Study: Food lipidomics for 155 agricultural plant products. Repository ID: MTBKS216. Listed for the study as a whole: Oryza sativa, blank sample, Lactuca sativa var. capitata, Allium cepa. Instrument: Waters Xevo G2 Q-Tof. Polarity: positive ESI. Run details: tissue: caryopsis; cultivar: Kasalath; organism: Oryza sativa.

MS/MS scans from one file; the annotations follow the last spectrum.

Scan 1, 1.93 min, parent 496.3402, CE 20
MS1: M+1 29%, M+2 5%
m/z 104.1069 I 0.652 C5H14NO+
m/z 105.1099 I 0.043
m/z 125.0004 I 0.117 C2H6O4P+
m/z 166.0612 I 0.029
m/z 184.0743 I 1.000
m/z 185.0760 I 0.054
m/z 185.0843 I 0.020
m/z 313.2716 I 0.028
m/z 478.3305 I 0.052 C24H49NO6P+ (H2O lost)
m/z 479.3327 I 0.031
m/z 496.3394 I 0.191 precursor
Scan 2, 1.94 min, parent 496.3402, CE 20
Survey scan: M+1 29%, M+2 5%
m/z 104.1071 I 0.643 C5H14NO+
m/z 124.9991 I 0.106 C2H6O4P+
m/z 166.0667 I 0.029
m/z 184.0736 I 1.000 C5H15NO4P+
m/z 185.0775 I 0.054
m/z 313.2699 I 0.033
m/z 478.3304 I 0.068 C24H49NO6P+ (H2O lost)
m/z 479.3317 I 0.027
m/z 496.3420 I 0.150 precursor
Scan 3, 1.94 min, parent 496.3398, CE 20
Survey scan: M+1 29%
m/z 104.1075 I 0.669 C5H14NO+
m/z 124.9999 I 0.090 C2H6O4P+
m/z 184.0737 I 1.000 C5H15NO4P+
m/z 185.0778 I 0.039
m/z 313.2785 I 0.028
m/z 478.3319 I 0.055 C24H49NO6P+ (H2O lost)
m/z 496.3384 I 0.142 precursor
Scan 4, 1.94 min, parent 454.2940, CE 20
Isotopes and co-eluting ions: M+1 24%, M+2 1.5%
m/z 104.1088 I 0.032
m/z 109.1006 I 0.031
m/z 113.0952 I 0.036
m/z 124.0171 I 0.077
m/z 131.1021 I 0.051
m/z 137.1280 I 0.056
m/z 145.1031 I 0.050
m/z 155.0029 I 0.039
m/z 216.0688 I 0.073
m/z 216.0815 I 0.038
m/z 282.2830 I 0.031
m/z 296.3038 I 0.034
m/z 313.2717 I 1.000 C19H37O3+
m/z 313.2918 I 0.188
m/z 313.3897 I 0.044
m/z 314.2692 I 0.179 C18H36NO3+
m/z 314.2928 I 0.126
m/z 436.3055 I 0.031
Scan 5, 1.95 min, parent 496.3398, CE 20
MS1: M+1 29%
m/z 104.1069 I 0.725 C5H14NO+
m/z 125.0003 I 0.124 C2H6O4P+
m/z 166.0654 I 0.026
m/z 184.0732 I 1.000 C5H15NO4P+
m/z 185.0777 I 0.080
m/z 313.2736 I 0.057 C19H37O3+
m/z 478.3119 I 0.036
m/z 478.3293 I 0.061 C24H49NO6P+ (H2O lost)
m/z 496.3384 I 0.143 precursor
Scan 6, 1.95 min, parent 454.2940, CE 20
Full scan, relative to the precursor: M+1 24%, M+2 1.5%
m/z 155.0062 I 0.033
m/z 155.0673 I 0.030
m/z 198.0593 I 0.060
m/z 215.1778 I 0.030
m/z 239.1206 I 0.049
m/z 282.2734 I 0.122
m/z 282.2917 I 0.066
m/z 283.2705 I 0.033
m/z 313.1317 I 0.040
m/z 313.2364 I 0.171 C18H33O4+
m/z 313.2741 I 1.000 C19H37O3+
m/z 314.2072 I 0.030
m/z 314.2665 I 0.079
m/z 314.2826 I 0.281
m/z 315.2821 I 0.060
m/z 393.2519 I 0.043
m/z 397.2797 I 0.046
m/z 436.3806 I 0.051
Scan 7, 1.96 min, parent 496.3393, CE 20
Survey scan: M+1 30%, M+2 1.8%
m/z 104.1079 I 0.580 C5H14NO+
m/z 105.1114 I 0.072
m/z 125.0023 I 0.093
m/z 166.0631 I 0.030
m/z 184.0738 I 1.000 C5H15NO4P+
m/z 185.0766 I 0.051
m/z 186.0428 I 0.025
m/z 186.0977 I 0.022
m/z 478.3312 I 0.119 C24H49NO6P+ (H2O lost)
m/z 479.3093 I 0.022
m/z 479.3342 I 0.020
m/z 496.3408 I 0.114 precursor
Scan 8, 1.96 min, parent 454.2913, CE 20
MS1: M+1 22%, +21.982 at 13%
m/z 111.1125 I 0.121
m/z 124.0789 I 0.054
m/z 135.1118 I 0.038
m/z 156.0112 I 0.032
m/z 159.1400 I 0.030
m/z 163.1123 I 0.070 C11H15O+
m/z 201.2001 I 0.054
m/z 216.0721 I 0.036
m/z 264.9068 I 0.042
m/z 282.2665 I 0.133
m/z 282.2796 I 0.107 C18H36NO+
m/z 283.2924 I 0.142
m/z 313.2356 I 0.066 C18H33O4+
m/z 313.2763 I 1.000
m/z 314.2749 I 0.218
m/z 314.2919 I 0.142
m/z 315.2733 I 0.030
m/z 332.9346 I 0.029
Scan 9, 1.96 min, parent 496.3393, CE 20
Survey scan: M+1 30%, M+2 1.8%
m/z 104.1073 I 0.963 C5H14NO+
m/z 105.1051 I 0.043
m/z 105.1133 I 0.036
m/z 123.1179 I 0.040 C9H15+
m/z 124.9946 I 0.082
m/z 125.0023 I 0.107
m/z 166.0639 I 0.054
m/z 184.0273 I 0.028
m/z 184.0731 I 1.000 C5H15NO4P+
m/z 184.0818 I 0.339
m/z 185.0755 I 0.056
m/z 239.2434 I 0.029
m/z 258.1098 I 0.027
m/z 283.2550 I 0.024
m/z 313.2779 I 0.043
m/z 478.3147 I 0.064
m/z 478.3482 I 0.083
m/z 496.3356 I 0.191 precursor
Scan 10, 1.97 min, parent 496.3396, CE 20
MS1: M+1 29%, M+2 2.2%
m/z 104.1071 I 0.564 C5H14NO+
m/z 105.1087 I 0.091
m/z 124.9965 I 0.050
m/z 125.0031 I 0.109
m/z 166.0616 I 0.050 C5H13NO3P+
m/z 184.0750 I 1.000 C12H10NO+
m/z 185.0768 I 0.090
m/z 190.9756 I 0.028
m/z 314.2674 I 0.022
m/z 478.3144 I 0.037
m/z 478.3488 I 0.030
m/z 496.3427 I 0.340 precursor
Scan 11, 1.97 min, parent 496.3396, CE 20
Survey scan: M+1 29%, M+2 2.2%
m/z 104.1078 I 0.712 C5H14NO+
m/z 125.0007 I 0.118 C2H6O4P+
m/z 166.0624 I 0.028
m/z 184.0747 I 1.000
m/z 185.0789 I 0.023
m/z 313.2702 I 0.028
m/z 478.3300 I 0.049 C24H49NO6P+ (H2O lost)
m/z 479.3196 I 0.038
m/z 496.3378 I 0.060 precursor
Scan 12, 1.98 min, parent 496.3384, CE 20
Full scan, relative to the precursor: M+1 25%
m/z 104.1064 I 0.607 C5H14NO+
m/z 104.1113 I 0.235
m/z 105.1072 I 0.030
m/z 124.9964 I 0.103
m/z 125.0586 I 0.022
m/z 166.0607 I 0.027
m/z 184.0343 I 0.034
m/z 184.0536 I 0.040
m/z 184.0744 I 1.000
m/z 185.0808 I 0.066 C9H13O4+
m/z 185.9976 I 0.023
m/z 258.1044 I 0.028
m/z 283.2695 I 0.023
m/z 437.1944 I 0.046
m/z 478.3369 I 0.046
m/z 480.3195 I 0.022
m/z 481.2740 I 0.030
m/z 496.3439 I 0.074 precursor
Scan 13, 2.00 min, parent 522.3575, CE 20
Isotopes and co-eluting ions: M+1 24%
m/z 104.1070 I 0.407 C5H14NO+
m/z 124.9969 I 0.024
m/z 125.0018 I 0.061
m/z 184.0743 I 1.000 C5H15NO4P+
m/z 504.3354 I 0.066
m/z 505.3571 I 0.022
m/z 505.3778 I 0.027
Scan 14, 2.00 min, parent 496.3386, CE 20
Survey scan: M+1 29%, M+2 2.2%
m/z 104.1068 I 0.934 C5H14NO+
m/z 124.9943 I 0.100
m/z 131.0680 I 0.022
m/z 135.1128 I 0.035
m/z 166.0702 I 0.029
m/z 184.0747 I 1.000
m/z 185.0838 I 0.116 C12H11NO+•
m/z 186.0789 I 0.033
m/z 189.8442 I 0.197
m/z 196.9721 I 0.029
m/z 258.1014 I 0.024
m/z 419.1658 I 0.027
m/z 419.2576 I 0.028
m/z 447.4601 I 0.033
m/z 461.2824 I 0.027
m/z 478.3164 I 0.073
m/z 478.3336 I 0.099
m/z 479.3457 I 0.124
Scan 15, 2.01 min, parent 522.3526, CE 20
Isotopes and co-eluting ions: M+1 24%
m/z 104.1064 I 0.638 C5H14NO+
m/z 105.1088 I 0.049
m/z 105.1168 I 0.036
m/z 124.9943 I 0.139
m/z 166.0596 I 0.024
m/z 166.0677 I 0.028
m/z 184.0746 I 1.000
m/z 185.0798 I 0.048
m/z 445.2686 I 0.024
m/z 504.3292 I 0.050
m/z 504.3441 I 0.118 C26H51NO6P+ (H2O lost)
m/z 522.3459 I 0.257
Scan 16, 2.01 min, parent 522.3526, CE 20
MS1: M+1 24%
m/z 104.1056 I 0.579
m/z 124.9975 I 0.060
m/z 184.0731 I 1.000 C5H15NO4P+
m/z 185.0827 I 0.030
m/z 504.3479 I 0.038
Scan 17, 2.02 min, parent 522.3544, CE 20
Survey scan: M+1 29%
m/z 104.1075 I 0.704 C5H14NO+
m/z 105.1065 I 0.055
m/z 125.0001 I 0.062 C2H6O4P+
m/z 184.0743 I 1.000
m/z 185.0772 I 0.047
m/z 339.2915 I 0.030
m/z 504.3438 I 0.103 C26H51NO6P+ (H2O lost)
Scan 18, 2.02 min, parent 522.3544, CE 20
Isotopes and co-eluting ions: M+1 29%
m/z 104.1069 I 0.625 C5H14NO+
m/z 124.9987 I 0.099 C2H6O4P+
m/z 184.0724 I 1.000 C5H15NO4P+
m/z 185.0788 I 0.026
m/z 258.0656 I 0.036
m/z 504.3503 I 0.107
m/z 522.3566 I 0.160 precursor
Scan 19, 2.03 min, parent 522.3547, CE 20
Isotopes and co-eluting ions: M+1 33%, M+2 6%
m/z 104.1080 I 0.697 C5H14NO+
m/z 105.1092 I 0.039
m/z 124.9994 I 0.122 C2H6O4P+
m/z 184.0751 I 1.000 C12H10NO+
m/z 185.0764 I 0.084
m/z 185.0913 I 0.028
m/z 340.2881 I 0.026
m/z 446.2580 I 0.023
m/z 504.3316 I 0.026
m/z 504.3582 I 0.050
m/z 505.3484 I 0.037
m/z 522.3519 I 0.171 precursor
Scan 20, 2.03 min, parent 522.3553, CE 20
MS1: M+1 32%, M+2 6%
m/z 104.1081 I 0.566 C5H14NO+
m/z 125.0014 I 0.072
m/z 184.0731 I 1.000 C5H15NO4P+
m/z 185.0734 I 0.038
m/z 504.3275 I 0.035
m/z 504.3476 I 0.067 C26H51NO6P+ (H2O lost)
m/z 522.3539 I 0.213 precursor

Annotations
1 (496.3402): Lipid: LPC 16:0 (C24H50NO7P, [M+H]+). The spectrum gives chain length, not branching or attachment site.
2 (496.3402): lysophosphatidylcholine; LPC 16:0; C24H50NO7P; [M+H]+.
3 (496.3398): [M+H]+ of LPC 16:0, C24H50NO7P (rule-based lipid annotation). Branching and the place of the chain on the backbone are not determined.
4 (454.2940): [M+H]+ of LPE 16:0, C21H44NO7P (rule-based lipid annotation).
5 (496.3398): [M+H]+ of LPC 16:0, C24H50NO7P (rule-based lipid annotation).
6 (454.2940): LPE 16:0, C21H44NO7P, [M+H]+; lysophosphatidylethanolamine by its class-specific fragments.
7 (496.3393): [M+H]+ of LPC 16:0, C24H50NO7P (rule-based lipid annotation). The spectrum gives chain length, not branching or attachment site.
8 (454.2913): Level 3: LPE 16:0 | C21H44NO7P | [M+H]+.
9 (496.3393): Lipid: LPC 16:0 (C24H50NO7P, [M+H]+).
10 (496.3396): Lipid: LPC 16:0 (C24H50NO7P, [M+H]+).
11 (496.3396): LPC 16:0, C24H50NO7P, [M+H]+; lysophosphatidylcholine by its class-specific fragments.
12 (496.3384): Level 3: LPC 16:0 | C24H50NO7P | [M+H]+.
13 (522.3575): Composition C26H53NO7P+; not identified further. Likely class: Glycerophospholipids.
14 (496.3386): Lipid: LPC 16:0 (C24H50NO7P, [M+H]+).
15 (522.3526): [M+H]+ of LPC 18:1, C26H52NO7P (rule-based lipid annotation).
16 (522.3526): LPC 18:1, C26H52NO7P, [M+H]+; lysophosphatidylcholine by its class-specific fragments.
17 (522.3544): Fragments are those of a lysophosphatidylcholine. Mass fits LPC 18:1, C26H52NO7P, as [M+H]+. The chain is known only by its carbons and double bonds.
18 (522.3544): Fragments are those of a lysophosphatidylcholine. Mass fits LPC 18:1, C26H52NO7P, as [M+H]+.
19 (522.3547): LPC 18:1, C26H52NO7P, [M+H]+; lysophosphatidylcholine by its class-specific fragments.
20 (522.3553): lysophosphatidylcholine; LPC 18:1; C26H52NO7P; [M+H]+. Double-bond position and branching are not determined.
